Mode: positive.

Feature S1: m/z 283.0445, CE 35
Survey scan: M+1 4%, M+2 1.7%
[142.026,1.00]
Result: The ion is C4H17N2O8P2+. Retention time: 8.9 min.
Annotated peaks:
- 142.026 C2H9NO4P+

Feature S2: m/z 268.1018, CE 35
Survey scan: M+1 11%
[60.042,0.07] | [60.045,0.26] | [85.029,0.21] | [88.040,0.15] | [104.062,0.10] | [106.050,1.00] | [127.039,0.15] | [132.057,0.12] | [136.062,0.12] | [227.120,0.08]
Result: Ion C9H18NO8+, likely [M+H]+ of C9H17NO8; structure open. Retention time: 9.1 min.
Annotated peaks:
- 127.039 C6H7O3+
- 106.050 C3H8NO3+
- 88.040 C3H6NO2+
- 85.029 C4H5O2+
- 60.045 C2H6NO+
Structure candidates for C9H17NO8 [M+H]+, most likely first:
- 0.14 O-(alpha-mannosyl)-serine, NC(COC1OC(CO)C(O)C(O)C1O)C(=O)O
- 0.14 O=C(O)C(CO)NC1OC(CO)C(O)C(O)C1O
- 0.72 none of these

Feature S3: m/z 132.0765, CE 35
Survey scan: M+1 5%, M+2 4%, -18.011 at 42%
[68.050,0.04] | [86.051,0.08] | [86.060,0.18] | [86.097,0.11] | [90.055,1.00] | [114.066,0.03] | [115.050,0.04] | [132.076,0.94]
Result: Formula C4H9N3O2, ion [M+H]+. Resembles Creatine (CN(CC(=O)O)C(=N)N) but not peak for peak; possibly an isomer. Belongs to Carboxylic acids and derivatives. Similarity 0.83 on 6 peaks. Retention time: 9.1 min.
Annotated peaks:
- 132.076 precursor
- 115.050 C4H7N2O2+
- 114.066 C4H8N3O+
- 90.055 C3H8NO2+

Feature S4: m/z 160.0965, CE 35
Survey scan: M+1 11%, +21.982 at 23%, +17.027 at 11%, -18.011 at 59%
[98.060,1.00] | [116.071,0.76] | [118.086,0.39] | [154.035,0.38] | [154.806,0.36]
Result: The ion is C7H14NO3+. Retention time: 9.4 min.
Annotated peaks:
- 118.086 C5H12NO2+
- 116.071 C5H10NO2+
- 98.060 C5H8NO+
Structure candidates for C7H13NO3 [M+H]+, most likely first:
- 0.22 8-azabicyclo[3.2.1]octane-1,2,7-triol, OC1CCC2CC(O)C1(O)N2
- 0.05 8-azabicyclo[3.2.1]octane-2,3,6-triol, OC1CC2NC1CC(O)C2O
- 0.73 none of these

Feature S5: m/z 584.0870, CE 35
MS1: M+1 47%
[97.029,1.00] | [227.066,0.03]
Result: [M+NH4]+ of Uridine diphosphate glucose (C15H24N2O17P2); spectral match. O=c1ccn(C2OC(COP(=O)(O)OP(=O)(O)OC3OC(CO)C(O)C(O)C3O)C(O)C2O)c(=O)[nH]1 Stereochemistry is not determined. Compound class: Nucleosides, nucleotides, and analogues / Pyrimidine nucleotides. Retention time: 9.4 min.
Annotated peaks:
- 227.066 C9H11N2O5+
- 97.029 C5H5O2+

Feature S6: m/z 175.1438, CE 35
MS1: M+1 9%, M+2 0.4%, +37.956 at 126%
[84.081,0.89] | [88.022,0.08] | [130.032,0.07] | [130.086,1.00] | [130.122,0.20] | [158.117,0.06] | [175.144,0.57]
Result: Ion C8H19N2O2+, likely [M+H]+ of C8H18N2O2; structure open. Class: Carboxylic acids and derivatives. Retention time: 9.7 min.
Annotated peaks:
- 175.144 precursor
- 158.117 C8H16NO2+
- 130.122 C7H16NO+
- 130.086 C6H12NO2+
- 84.081 C5H10N+
Structure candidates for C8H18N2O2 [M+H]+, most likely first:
- 0.38 N6,N6-Dimethyllysine, CN(C)CCCCC(N)C(=O)O
- 0.05 2-amino-6-(ethylamino)hexanoic acid, CCNCCCCC(N)C(=O)O
- 0.57 none of these

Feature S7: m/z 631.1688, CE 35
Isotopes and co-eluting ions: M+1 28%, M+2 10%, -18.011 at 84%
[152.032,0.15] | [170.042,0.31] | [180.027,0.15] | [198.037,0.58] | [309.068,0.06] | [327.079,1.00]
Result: The ion is C22H32N4NaO16+. Retention time: 9.9 min.
Annotated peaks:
- 198.037 C6H9NNaO5+
- 180.027 C6H7NNaO4+
- 170.042 C5H9NNaO4+
- 152.032 C5H7NNaO3+

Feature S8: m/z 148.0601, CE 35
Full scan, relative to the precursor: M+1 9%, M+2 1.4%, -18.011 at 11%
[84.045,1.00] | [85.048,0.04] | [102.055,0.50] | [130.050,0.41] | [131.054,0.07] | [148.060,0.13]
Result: Level 2: glutamic acid | C5H9NO4 | [M+H]+ | NC(CCC(=O)O)C(=O)O. (Organic acids and derivatives > Carboxylic acids and derivatives). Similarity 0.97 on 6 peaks. Retention time: 10.0 min.
Annotated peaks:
- 148.060 precursor
- 130.050 C5H8NO3+
- 102.055 C4H8NO2+
- 84.045 C4H6NO+

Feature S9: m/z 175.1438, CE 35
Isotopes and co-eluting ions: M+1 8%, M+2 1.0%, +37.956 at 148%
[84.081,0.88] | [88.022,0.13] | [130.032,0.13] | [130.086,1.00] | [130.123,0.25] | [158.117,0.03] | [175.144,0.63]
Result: Ion C8H19N2O2+, likely [M+H]+ of C8H18N2O2; structure open. Class: Carboxylic acids and derivatives. Retention time: 10.1 min.
Annotated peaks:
- 175.144 precursor
- 130.123 C7H16NO+
- 130.086 C6H12NO2+
- 84.081 C5H10N+
Structure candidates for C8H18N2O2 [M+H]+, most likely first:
- 0.38 N6,N6-Dimethyllysine, CN(C)CCCCC(N)C(=O)O
- 0.05 2-amino-6-(ethylamino)hexanoic acid, CCNCCCCC(N)C(=O)O
- 0.57 none of these

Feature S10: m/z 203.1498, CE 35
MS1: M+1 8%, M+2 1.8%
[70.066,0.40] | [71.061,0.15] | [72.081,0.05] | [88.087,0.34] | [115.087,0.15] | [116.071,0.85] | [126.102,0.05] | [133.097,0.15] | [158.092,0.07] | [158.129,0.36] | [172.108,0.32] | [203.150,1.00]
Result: C8H18N4O2, seen as [M+H]+. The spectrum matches Symmetric dimethylarginine, CN=C(NC)NCCCC(N)C(=O)O (MSI level 2). The isomer N,N-dimethylarginine (CN(C)C(=N)NCCCC(N)C(=O)O) fits about as well. (Organic acids and derivatives > Carboxylic acids and derivatives). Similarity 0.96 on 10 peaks. Retention time: 10.2 min.
Annotated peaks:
- 203.150 precursor
- 172.108 C7H14N3O2+
- 158.129 C7H16N3O+
- 133.097 C5H13N2O2+
- 126.102 C6H12N3+
- 116.071 C5H10NO2+
- 115.087 C5H11N2O+
- 88.087 C3H10N3+
- 72.081 C4H10N+
- 71.061 C3H7N2+
- 70.066 C4H8N+

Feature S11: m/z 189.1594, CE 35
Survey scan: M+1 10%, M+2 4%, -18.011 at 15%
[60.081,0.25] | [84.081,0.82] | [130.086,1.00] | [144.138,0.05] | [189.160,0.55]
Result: The ion is C9H21N2O2+. Class: Carboxylic acids and derivatives. Retention time: 10.9 min.
Annotated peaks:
- 189.160 precursor
- 144.138 C8H18NO+
- 130.086 C6H12NO2+
- 84.081 C5H10N+
- 60.081 C3H10N+

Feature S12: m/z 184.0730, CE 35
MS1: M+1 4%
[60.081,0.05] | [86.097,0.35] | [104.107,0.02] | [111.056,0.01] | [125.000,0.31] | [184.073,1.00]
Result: C5H15NO4P, seen as [M]+; assigned to Phosphocholine, C[N+](C)(C)CCOP(=O)([O-])O. Retention time: 11.2 min.
Annotated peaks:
- 184.073 precursor
- 125.000 C2H6O4P+
- 104.107 C5H14NO+ choline
- 86.097 C5H12N+
- 60.081 C3H10N+ protonated trimethylamine
Structure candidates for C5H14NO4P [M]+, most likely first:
- 0.96 Phosphocholine, C[N+](C)(C)CCOP(=O)([O-])O
- 0.04 none of these

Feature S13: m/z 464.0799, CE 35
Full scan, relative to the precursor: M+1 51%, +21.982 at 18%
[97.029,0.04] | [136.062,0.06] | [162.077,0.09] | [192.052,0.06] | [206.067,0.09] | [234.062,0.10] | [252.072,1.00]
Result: 2-[[9-[(2S,3S,4R,5R)-3,4-dihydroxy-5-(phosphonooxymethyl)oxolan-2-yl]purin-6-yl]amino]butanedioic acid, C14H18N5O11P, [M+H]+, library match (level 2). SMILES O1C(COP(=O)(O)O)C(O)C(O)C1n1cnc2c(NC(CC(=O)O)C(=O)O)ncnc21. (Purine nucleotides). Retention time: 11.2 min.
Annotated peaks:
- 192.052 C7H6N5O2+
- 136.062 C5H6N5+ protonated adenine
- 97.029 C5H5O2+

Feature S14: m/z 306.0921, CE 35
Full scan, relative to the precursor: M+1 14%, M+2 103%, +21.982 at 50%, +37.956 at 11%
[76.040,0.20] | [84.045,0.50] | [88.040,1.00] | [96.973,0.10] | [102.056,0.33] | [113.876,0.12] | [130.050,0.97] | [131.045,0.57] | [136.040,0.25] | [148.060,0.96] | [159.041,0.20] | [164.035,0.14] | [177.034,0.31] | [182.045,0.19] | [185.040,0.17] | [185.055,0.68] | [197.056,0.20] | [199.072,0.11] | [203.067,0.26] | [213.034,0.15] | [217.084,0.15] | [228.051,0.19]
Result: Ion C10H16N3O8+, likely [M+H]+ of C10H15N3O8; structure open. Class: Carboxylic acids and derivatives. Retention time: 11.2 min.
Annotated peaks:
- 228.051 C9H10NO6+
- 203.067 C7H11N2O5+
- 199.072 C8H11N2O4+
- 197.056 C8H9N2O4+
- 185.055 C7H9N2O4+
- 185.040 C3H9N2O7+
- 182.045 C8H8NO4+
- 159.041 C5H7N2O4+
- 148.060 C5H10NO4+
- 136.040 C7H6NO2+
- 131.045 C4H7N2O3+
- 130.050 C5H8NO3+
- 102.056 C4H8NO2+
- 88.040 C3H6NO2+
- 84.045 C4H6NO+
- 76.040 C2H6NO2+
Structure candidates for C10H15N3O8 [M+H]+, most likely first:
- 0.23 NC(=O)NC(CC(=O)O)C(=O)NC(CCC(=O)O)C(=O)O (in silico)
- 0.77 none of these

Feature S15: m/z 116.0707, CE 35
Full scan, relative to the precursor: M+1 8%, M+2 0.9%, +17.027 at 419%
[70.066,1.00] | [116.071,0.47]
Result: C5H9NO2, seen as [M+H]+; assigned to Proline, O=C(O)C1CCCN1. Class: Carboxylic acids and derivatives. Retention time: 11.2 min.
Annotated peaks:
- 116.071 precursor
- 70.066 C4H8N+ pyrrolinium (proline/pyrrolidine immonium)
Structure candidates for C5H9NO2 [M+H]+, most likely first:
- 0.91 Proline, O=C(O)C1CCCN1
- 0.09 none of these

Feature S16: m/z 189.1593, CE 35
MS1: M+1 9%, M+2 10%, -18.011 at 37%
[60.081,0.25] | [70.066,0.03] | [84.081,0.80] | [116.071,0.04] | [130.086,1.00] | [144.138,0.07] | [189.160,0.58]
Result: The ion is C9H21N2O2+. Class: Carboxylic acids and derivatives. Retention time: 11.3 min.
Annotated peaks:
- 189.160 precursor
- 144.138 C8H18NO+
- 130.086 C6H12NO2+
- 84.081 C5H10N+
- 60.081 C3H10N+

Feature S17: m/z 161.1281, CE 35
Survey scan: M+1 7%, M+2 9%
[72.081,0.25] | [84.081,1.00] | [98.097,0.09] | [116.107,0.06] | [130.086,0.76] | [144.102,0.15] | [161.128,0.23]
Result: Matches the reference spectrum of N-Methyllysine. Formula C7H16N2O2, ion [M+H]+, structure CNCCCCC(N)C(=O)O. A positional isomer or stereoisomer could give the same spectrum. (Organic acids and derivatives / Carboxylic acids and derivatives). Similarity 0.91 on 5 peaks. Retention time: 11.4 min.
Annotated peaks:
- 161.128 precursor
- 144.102 C7H14NO2+
- 130.086 C6H12NO2+
- 116.107 C6H14NO+
- 98.097 C6H12N+
- 84.081 C5H10N+

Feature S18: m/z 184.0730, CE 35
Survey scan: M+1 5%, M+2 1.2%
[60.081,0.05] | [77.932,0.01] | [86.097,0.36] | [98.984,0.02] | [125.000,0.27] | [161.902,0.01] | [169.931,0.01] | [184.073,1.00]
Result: C5H15NO4P, seen as [M]+; assigned to Phosphocholine, C[N+](C)(C)CCOP(=O)([O-])O. Retention time: 11.6 min.
Annotated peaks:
- 184.073 precursor
- 125.000 C2H6O4P+
- 98.984 H4O4P+
- 86.097 C5H12N+
- 60.081 C3H10N+ protonated trimethylamine
Structure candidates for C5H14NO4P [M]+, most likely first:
- 0.96 Phosphocholine, C[N+](C)(C)CCOP(=O)([O-])O
- 0.04 none of these

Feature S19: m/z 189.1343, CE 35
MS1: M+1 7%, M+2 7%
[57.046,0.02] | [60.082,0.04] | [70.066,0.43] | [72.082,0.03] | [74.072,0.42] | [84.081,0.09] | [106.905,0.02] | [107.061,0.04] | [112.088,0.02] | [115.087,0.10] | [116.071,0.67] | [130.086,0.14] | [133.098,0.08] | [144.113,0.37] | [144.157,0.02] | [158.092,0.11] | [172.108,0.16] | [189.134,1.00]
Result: [M+H]+ of Targinine (C7H16N4O2); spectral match. CNC(=N)NCCCC(N)C(=O)O. Compound class: Organic acids and derivatives > Carboxylic acids and derivatives. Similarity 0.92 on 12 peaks. Retention time: 11.6 min.
Annotated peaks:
- 189.134 precursor
- 172.108 C7H14N3O2+
- 158.092 C6H12N3O2+
- 144.113 C6H14N3O+
- 133.098 C5H13N2O2+ (piece *NCCCC(N)C(=O)O)
- 116.071 C5H10NO2+ (piece *CCCC(N)C(=O)O)
- 115.087 C5H11N2O+
- 72.082 C4H10N+
- 70.066 C4H8N+
- 57.046 C2H5N2+

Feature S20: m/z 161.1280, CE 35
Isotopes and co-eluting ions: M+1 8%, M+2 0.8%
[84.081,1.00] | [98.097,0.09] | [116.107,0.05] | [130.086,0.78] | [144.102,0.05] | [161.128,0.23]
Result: [M+H]+ of N-Methyllysine (C7H16N2O2); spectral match. CNCCCCC(N)C(=O)O. Class: Organic acids and derivatives > Carboxylic acids and derivatives. Retention time: 11.8 min.
Annotated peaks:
- 161.128 precursor
- 144.102 C7H14NO2+
- 130.086 C6H12NO2+
- 116.107 C6H14NO+
- 98.097 C6H12N+
- 84.081 C5H10N+

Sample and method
Organism: Mus musculus
MS platform: Thermo Q Exactive Orbitrap
Preparation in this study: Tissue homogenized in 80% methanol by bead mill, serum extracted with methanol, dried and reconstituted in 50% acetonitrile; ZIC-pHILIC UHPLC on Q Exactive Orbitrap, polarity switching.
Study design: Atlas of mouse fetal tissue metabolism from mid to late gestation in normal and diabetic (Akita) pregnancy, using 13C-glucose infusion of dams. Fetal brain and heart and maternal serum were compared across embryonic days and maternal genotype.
Sample: material: fetal brain; treatment: 13C-glucose infusion of dam for 3 hours; genotype: wild type dam; time: embryonic day 15; health: normal pregnancy (euglycemic)
Study: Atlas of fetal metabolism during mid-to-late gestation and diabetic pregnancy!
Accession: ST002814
